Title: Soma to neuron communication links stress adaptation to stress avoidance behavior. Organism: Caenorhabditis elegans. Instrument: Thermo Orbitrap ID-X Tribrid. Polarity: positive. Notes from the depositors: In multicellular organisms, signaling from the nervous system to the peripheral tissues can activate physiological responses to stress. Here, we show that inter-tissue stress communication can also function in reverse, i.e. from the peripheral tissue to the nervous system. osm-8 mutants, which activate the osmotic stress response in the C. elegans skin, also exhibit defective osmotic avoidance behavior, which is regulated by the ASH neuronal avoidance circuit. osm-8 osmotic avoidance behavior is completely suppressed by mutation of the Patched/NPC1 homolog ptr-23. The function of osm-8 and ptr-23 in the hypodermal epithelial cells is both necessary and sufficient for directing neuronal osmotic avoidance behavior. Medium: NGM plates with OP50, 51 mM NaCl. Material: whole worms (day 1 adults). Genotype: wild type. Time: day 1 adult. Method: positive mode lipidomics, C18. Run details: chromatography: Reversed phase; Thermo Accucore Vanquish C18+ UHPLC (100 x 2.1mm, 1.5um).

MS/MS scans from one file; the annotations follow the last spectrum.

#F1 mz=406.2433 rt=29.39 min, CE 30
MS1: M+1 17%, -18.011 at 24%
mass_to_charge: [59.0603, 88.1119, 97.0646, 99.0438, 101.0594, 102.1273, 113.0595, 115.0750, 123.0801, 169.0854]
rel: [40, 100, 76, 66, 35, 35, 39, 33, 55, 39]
ion: [null, null, "C6H9O+", "C5H7O2+", "C5H9O2+", null, "C6H9O2+", "C6H11O2+", "C8H11O+", "C9H13O3+"]
#F2 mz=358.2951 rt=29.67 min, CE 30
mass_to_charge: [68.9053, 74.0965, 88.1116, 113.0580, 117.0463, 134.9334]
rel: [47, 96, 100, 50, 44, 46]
ion: [null, "C4H12N+", "C5H14N+", null, null, null]
#F3 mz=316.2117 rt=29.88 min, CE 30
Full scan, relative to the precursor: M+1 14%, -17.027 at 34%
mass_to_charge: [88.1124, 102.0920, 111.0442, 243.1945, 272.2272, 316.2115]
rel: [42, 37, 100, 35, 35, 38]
ion: ["C5H14N+", "C5H12NO+", "C6H7O2+", "C14H27O3+", null, "C16H30NO5+ precursor"]
#F4 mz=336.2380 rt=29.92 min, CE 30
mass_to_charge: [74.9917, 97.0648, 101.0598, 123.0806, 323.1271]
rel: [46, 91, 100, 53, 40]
ion: [null, "C6H9O+", "C5H9O2+", "C8H11O+", null]

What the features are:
F1 (406.2433): The ion is C19H36NO8+.
F2 (358.2951): The ion is C20H40NO4+.
F3 (316.2117): The ion is C16H30NO5+.
F4 (336.2380): The ion is C16H34NO6+.
